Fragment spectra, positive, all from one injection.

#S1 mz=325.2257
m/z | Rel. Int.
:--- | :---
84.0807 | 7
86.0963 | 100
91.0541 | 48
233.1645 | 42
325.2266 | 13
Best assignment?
Putatively Denatonium (C21H29N2O, [M]+): CC[N+](CC)(CC(=O)Nc1c(C)cccc1C)Cc1ccccc1 A positional isomer or stereoisomer could give the same spectrum. Retention time: 269 s.

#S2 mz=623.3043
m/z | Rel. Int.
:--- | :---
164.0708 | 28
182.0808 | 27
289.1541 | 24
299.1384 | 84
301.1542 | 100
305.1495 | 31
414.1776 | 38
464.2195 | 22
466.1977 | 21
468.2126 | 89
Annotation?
C33H43N4O8+; most likely C33H42N4O8 as [M+H]+. No structure assigned. Retention time: 270 s.

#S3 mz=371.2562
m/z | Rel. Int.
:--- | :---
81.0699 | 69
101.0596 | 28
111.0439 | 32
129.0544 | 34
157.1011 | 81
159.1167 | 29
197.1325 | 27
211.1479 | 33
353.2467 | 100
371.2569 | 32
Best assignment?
Composition C24H35O3+; not identified further. Likely class: Steroids and steroid derivatives. Retention time: 273 s.

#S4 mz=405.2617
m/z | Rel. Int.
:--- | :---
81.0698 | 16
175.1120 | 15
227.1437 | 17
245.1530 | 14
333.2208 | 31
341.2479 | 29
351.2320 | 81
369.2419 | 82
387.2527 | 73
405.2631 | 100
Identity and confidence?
C24H37O5+; most likely C24H36O5 as [M+H]+. No structure assigned. Retention time: 277 s.
Possible structures for C24H36O5 [M+H]+ (probability): 0.15 12alpha-hydroxy-3,7-diketocholanic acid, CC(CCC(=O)O)C1CCC2C3C(=O)CC4CC(=O)CCC4(C)C3CC(O)C12C; 0.09 3alpha,12alpha-Dihydroxy-6-oxo-5beta-chol-7-en-24-oic Acid, CC(CCC(=O)O)C1CCC2C3=CC(=O)C4CC(O)CCC4(C)C3CC(O)C21C; 0.04 6,7-diketolithocholic acid, CC(CCC(=O)O)C1CCC2C3C(=O)C(=O)C4CC(O)CCC4(C)C3CCC12C; 0.04 3alpha-Hydroxy-1,7-dioxo-5beta-cholan-24-oic Acid, CC(CCC(=O)O)C1CCC2C3C(=O)CC4CC(O)CC(=O)C4(C)C3CCC12C; 0.03 2beta,3beta-Dihydroxy-6-oxo-5alpha-chol-7-en-24-oic acid, CC(CCC(=O)O)C1CCC2C3=CC(=O)C4CC(O)C(O)CC4(C)C3CCC21C; 0.65 none of these

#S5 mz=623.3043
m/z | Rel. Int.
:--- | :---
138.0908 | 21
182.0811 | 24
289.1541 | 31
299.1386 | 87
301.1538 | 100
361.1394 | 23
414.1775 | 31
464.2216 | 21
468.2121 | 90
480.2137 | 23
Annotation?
C33H43N4O8+; most likely C33H42N4O8 as [M+H]+. No structure assigned. Retention time: 278 s.

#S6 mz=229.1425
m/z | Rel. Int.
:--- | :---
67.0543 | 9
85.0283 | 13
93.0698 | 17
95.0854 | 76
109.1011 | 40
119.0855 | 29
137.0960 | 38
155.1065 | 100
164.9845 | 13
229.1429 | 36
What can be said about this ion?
C12H21O4+; most likely C12H20O4 as [M+H]+. No structure assigned. Retention time: 279 s.

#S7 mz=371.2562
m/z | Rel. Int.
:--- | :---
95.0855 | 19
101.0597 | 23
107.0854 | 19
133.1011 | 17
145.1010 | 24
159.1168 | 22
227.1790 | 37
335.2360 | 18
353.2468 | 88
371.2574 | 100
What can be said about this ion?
Level 3: related to the [M+H-2H2O]+ ion of cholic acid, CC(CCC(=O)O)C1CCC2C3C(O)CC4CC(O)CCC4(C)C3CC(O)C12C, with -H2 (-2.0157 Da). That gives C24H35O3+. The link is tentative. Retention time: 281 s.

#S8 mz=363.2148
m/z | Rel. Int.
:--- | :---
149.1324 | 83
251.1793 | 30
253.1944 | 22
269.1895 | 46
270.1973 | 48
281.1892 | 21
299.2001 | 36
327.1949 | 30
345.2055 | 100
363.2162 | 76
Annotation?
Composition C21H31O5+; not identified further. Retention time: 282 s.

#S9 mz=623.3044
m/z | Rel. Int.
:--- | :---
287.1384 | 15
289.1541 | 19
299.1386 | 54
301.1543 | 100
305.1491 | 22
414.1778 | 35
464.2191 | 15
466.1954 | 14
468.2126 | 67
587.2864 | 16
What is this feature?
C33H43N4O8+; most likely C33H42N4O8 as [M+H]+. No structure assigned. Retention time: 289 s.

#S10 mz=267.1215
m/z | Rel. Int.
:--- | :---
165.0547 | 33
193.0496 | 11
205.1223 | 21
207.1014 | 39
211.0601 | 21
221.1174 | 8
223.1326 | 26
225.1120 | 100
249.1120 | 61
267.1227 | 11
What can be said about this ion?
Composition C14H19O5+; not identified further. Retention time: 289 s.

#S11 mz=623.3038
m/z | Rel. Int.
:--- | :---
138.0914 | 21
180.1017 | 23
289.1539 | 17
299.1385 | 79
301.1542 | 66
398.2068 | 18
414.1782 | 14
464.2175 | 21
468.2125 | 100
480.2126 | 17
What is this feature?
C33H43N4O8+; most likely C33H42N4O8 as [M+H]+. No structure assigned. Likely class: Tetrapyrroles and derivatives. Retention time: 295 s.

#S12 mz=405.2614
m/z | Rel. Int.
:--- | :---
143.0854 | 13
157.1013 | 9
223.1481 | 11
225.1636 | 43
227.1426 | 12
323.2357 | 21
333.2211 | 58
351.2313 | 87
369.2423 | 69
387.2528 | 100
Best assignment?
C24H37O5+; most likely C24H36O5 as [M+H]+. No structure assigned. Retention time: 296 s.
Possible structures for C24H36O5 [M+H]+ (probability): 0.15 12alpha-hydroxy-3,7-diketocholanic acid, CC(CCC(=O)O)C1CCC2C3C(=O)CC4CC(=O)CCC4(C)C3CC(O)C12C; 0.09 3alpha,12alpha-Dihydroxy-6-oxo-5beta-chol-7-en-24-oic Acid, CC(CCC(=O)O)C1CCC2C3=CC(=O)C4CC(O)CCC4(C)C3CC(O)C21C; 0.04 6,7-diketolithocholic acid, CC(CCC(=O)O)C1CCC2C3C(=O)C(=O)C4CC(O)CCC4(C)C3CCC12C; 0.04 3alpha-Hydroxy-1,7-dioxo-5beta-cholan-24-oic Acid, CC(CCC(=O)O)C1CCC2C3C(=O)CC4CC(O)CC(=O)C4(C)C3CCC12C; 0.03 2beta,3beta-Dihydroxy-6-oxo-5alpha-chol-7-en-24-oic acid, CC(CCC(=O)O)C1CCC2C3=CC(=O)C4CC(O)C(O)CC4(C)C3CCC21C; 0.65 none of these

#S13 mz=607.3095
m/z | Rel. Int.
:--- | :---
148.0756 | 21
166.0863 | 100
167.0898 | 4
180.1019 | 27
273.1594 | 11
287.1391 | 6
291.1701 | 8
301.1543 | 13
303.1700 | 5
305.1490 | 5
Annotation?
C33H43N4O7+; most likely C33H42N4O7 as [M+H]+. No structure assigned. Retention time: 298 s.

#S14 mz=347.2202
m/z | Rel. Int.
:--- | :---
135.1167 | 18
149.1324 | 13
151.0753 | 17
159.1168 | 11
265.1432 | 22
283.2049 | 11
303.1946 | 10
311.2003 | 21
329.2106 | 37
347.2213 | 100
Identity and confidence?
Composition C21H31O4+; not identified further. Retention time: 299 s.

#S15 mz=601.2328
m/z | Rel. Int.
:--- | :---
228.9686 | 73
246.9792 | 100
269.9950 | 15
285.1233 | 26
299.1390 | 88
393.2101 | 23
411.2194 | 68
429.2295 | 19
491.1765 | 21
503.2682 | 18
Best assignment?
Unknown. Retention time: 302 s.

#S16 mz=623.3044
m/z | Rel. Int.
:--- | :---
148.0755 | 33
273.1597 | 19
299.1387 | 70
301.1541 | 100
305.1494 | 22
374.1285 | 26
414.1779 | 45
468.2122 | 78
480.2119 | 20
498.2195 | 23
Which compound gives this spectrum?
C33H43N4O8+; most likely C33H42N4O8 as [M+H]+. No structure assigned. Likely class: Tetrapyrroles and derivatives. Retention time: 305 s.

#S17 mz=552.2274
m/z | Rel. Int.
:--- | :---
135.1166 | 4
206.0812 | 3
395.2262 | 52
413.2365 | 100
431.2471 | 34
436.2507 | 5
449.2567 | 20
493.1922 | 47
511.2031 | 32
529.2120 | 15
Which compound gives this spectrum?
Unknown. Retention time: 310 s.

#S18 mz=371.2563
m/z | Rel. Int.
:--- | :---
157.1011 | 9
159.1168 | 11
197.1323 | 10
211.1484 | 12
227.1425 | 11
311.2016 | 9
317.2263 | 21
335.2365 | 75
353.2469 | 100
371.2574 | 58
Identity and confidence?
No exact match. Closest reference: Deoxycholic acid, CC(CCC(=O)O)C1CCC2C3CCC4CC(O)CCC4(C)C3CC(O)C12C ([M+H-H2O]+ 375.2894), shifted by -4.0313 (-H4). That gives C24H35O3+. Treat the relationship as a lead only. Retention time: 314 s.

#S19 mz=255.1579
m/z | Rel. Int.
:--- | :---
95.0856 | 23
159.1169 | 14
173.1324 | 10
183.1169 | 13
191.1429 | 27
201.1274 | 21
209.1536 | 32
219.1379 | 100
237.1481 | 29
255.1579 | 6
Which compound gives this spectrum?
Composition C14H23O4+; not identified further. Retention time: 314 s.

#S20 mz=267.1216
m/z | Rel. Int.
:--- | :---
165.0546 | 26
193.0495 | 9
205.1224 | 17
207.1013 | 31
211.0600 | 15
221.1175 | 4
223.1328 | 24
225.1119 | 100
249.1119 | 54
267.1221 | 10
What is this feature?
Composition C14H19O5+; not identified further. Retention time: 315 s.

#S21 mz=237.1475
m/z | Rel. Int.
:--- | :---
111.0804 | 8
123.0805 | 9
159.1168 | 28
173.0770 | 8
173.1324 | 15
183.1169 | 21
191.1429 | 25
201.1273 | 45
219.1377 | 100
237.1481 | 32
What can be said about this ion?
Composition C14H21O3+; not identified further. Retention time: 315 s.

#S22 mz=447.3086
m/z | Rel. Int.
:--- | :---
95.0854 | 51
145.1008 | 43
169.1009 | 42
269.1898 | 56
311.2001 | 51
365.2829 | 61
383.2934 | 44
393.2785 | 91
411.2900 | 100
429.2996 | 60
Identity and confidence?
Level 3: related to the [M+H]+ ion of 3a-7,12-diketo-cholanic-acid, CC(CCC(=O)O)C1CCC2C3C(=O)CC4CC(O)CCC4(C)C3CC(=O)C12C, with +C3H6 (+42.0470 Da). Ion C27H43O5+, neutral C27H42O5. The formula is firmer than the structure. Retention time: 317 s.

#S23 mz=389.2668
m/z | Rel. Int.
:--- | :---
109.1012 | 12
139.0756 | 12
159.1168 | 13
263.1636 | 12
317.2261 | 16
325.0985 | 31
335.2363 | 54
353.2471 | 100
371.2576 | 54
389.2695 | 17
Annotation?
Composition C24H37O4+; not identified further. Retention time: 321 s.

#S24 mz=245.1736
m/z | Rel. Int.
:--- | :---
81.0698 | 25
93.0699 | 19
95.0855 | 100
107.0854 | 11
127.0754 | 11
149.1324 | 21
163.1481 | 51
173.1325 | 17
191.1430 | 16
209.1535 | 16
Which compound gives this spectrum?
C13H25O4+; most likely C13H24O4 as [M+H]+. No structure assigned. Retention time: 321 s.

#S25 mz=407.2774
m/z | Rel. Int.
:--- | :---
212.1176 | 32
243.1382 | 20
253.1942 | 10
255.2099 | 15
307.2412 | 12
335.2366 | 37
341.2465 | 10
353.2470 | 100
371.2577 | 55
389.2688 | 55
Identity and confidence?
C24H39O5+; most likely C24H38O5 as [M+H]+. No structure assigned. Likely class: Steroids and steroid derivatives. Retention time: 322 s.
Possible structures for C24H38O5 [M+H]+ (probability): 0.05 3alpha,12beta-Dihydroxy-11-oxo-5beta-cholan-24-oic Acid, CC(CCC(=O)O)C1CCC2C3CCC4CC(O)CCC4(C)C3C(=O)C(O)C12C; 0.05 3-alpha-7-beta-12-keto, CC(CCC(=O)O)C1CCC2C3C(O)CC4CC(O)CCC4(C)C3CC(=O)C12C; 0.04 3alpha,9alpha-Dihydroxy-11-oxo-5beta-cholan-24-oic Acid, CC(CCC(=O)O)C1CCC2C3CCC4CC(O)CCC4(C)C3(O)C(=O)CC12C; 0.03 CC(CCC(=O)O)C1CCC2C3C(O)C(=O)C4CC(O)CCC4(C)C3CCC12C; 0.83 none of these

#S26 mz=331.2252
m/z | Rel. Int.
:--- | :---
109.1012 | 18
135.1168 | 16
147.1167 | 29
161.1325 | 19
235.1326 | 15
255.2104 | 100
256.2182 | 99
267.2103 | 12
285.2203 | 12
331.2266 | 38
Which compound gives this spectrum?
Composition C21H31O3+; not identified further. Retention time: 323 s.

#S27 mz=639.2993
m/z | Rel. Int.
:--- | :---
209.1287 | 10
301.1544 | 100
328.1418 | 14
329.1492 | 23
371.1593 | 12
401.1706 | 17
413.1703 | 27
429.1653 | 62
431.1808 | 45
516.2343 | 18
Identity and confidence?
Composition C33H43N4O9+; not identified further. This ion alone may not settle the call. Retention time: 324 s.

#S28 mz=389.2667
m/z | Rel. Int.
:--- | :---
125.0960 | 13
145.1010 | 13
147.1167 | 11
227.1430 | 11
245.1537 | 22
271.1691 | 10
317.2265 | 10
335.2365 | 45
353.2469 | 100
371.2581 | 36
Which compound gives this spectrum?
Composition C24H37O4+; not identified further. Retention time: 330 s.

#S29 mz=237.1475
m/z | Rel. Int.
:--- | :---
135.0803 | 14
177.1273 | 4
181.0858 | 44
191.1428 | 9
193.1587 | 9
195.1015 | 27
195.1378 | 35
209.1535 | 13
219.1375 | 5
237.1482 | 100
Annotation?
Composition C14H21O3+; not identified further. Retention time: 331 s.

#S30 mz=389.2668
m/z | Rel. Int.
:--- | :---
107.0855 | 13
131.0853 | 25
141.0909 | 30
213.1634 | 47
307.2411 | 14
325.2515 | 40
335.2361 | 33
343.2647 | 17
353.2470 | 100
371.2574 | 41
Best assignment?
Composition C24H37O4+; not identified further. Retention time: 336 s.

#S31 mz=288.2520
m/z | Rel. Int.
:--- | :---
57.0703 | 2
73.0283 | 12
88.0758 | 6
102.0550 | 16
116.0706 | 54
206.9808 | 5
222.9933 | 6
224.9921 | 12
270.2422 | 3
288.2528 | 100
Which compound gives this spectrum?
C16H34NO3+; most likely C16H33NO3 as [M+H]+. No structure assigned. Retention time: 337 s.
Possible structures for C16H33NO3 [M+H]+ (probability): 0.11 2-(dodecylamino)-3-hydroxybutanoic acid, CCCCCCCCCCCCNC(C(=O)O)C(C)O; 0.08 Lauryl diethanolamide, CCCCCCCCCCCC(=O)N(CCO)CCO; 0.81 none of these

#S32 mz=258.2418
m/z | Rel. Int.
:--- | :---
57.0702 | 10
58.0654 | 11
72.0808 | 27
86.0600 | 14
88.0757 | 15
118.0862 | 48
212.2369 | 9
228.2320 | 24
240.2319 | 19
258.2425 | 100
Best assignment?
Composition C15H32NO2+; not identified further. Retention time: 338 s.

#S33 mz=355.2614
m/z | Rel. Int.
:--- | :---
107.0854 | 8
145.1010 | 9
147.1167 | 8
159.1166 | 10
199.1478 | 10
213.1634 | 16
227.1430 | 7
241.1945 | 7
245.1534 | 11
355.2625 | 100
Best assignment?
Composition C24H35O2+; not identified further. Retention time: 339 s.

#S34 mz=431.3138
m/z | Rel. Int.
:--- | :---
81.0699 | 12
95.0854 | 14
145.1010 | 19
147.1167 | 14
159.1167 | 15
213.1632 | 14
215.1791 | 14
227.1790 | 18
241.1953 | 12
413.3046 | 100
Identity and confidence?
Composition C27H43O4+; not identified further. Retention time: 341 s.

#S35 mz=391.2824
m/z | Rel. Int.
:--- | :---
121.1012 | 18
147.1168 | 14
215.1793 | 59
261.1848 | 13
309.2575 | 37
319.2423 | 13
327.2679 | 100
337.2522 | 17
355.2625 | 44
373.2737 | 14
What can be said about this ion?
[M+H]+ of 12-Ketolithocholic acid (C24H38O4); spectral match. CC(CCC(=O)O)C1CCC2C3CCC4CC(O)CCC4(C)C3CC(=O)C12C A positional isomer or stereoisomer could give the same spectrum. Retention time: 342 s.

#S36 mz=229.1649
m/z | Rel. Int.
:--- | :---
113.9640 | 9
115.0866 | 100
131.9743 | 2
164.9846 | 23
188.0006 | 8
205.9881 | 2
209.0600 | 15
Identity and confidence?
Composition C10H21N4O2+; not identified further. Retention time: 343 s.

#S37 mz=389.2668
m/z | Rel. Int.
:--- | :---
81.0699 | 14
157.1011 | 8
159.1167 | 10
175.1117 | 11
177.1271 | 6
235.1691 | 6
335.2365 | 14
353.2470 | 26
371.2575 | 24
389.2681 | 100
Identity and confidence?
Composition C24H37O4+; not identified further. Likely class: Steroids and steroid derivatives. Retention time: 344 s.
Possible structures (probability): 0.30 CC(CCC(=O)O)C1CCC2C3C(=O)C(O)C4CC(O)CCC4(C)C3CCC12C as [M+H-H2O]+; 0.07 9(11),(5beta)-Cholenic acid-3alpha-ol-12-one, CC(CCC(=O)O)C1CCC2C3CCC4CC(O)CCC4(C)C3=CC(=O)C12C as [M+H]+; 0.05 3beta-Hydroxy-11-oxo-5beta-chol-8-en-24-oic Acid, CC(CCC(=O)O)C1CCC2C3=C(C(=O)CC21C)C1(C)CCC(O)CC1CC3 as [M+H]+; 0.04 3,6-Diketocholanic acid, CC(CCC(=O)O)C1CCC2C3CC(=O)C4CC(=O)CCC4(C)C3CCC12C as [M+H]+; 0.54 none of these

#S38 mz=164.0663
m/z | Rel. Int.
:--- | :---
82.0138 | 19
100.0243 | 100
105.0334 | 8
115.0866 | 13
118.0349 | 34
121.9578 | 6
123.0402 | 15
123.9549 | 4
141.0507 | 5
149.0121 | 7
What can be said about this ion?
Unknown. Retention time: 346 s.

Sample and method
Organism: Panthera leo
Instrument: Q Exactive
Run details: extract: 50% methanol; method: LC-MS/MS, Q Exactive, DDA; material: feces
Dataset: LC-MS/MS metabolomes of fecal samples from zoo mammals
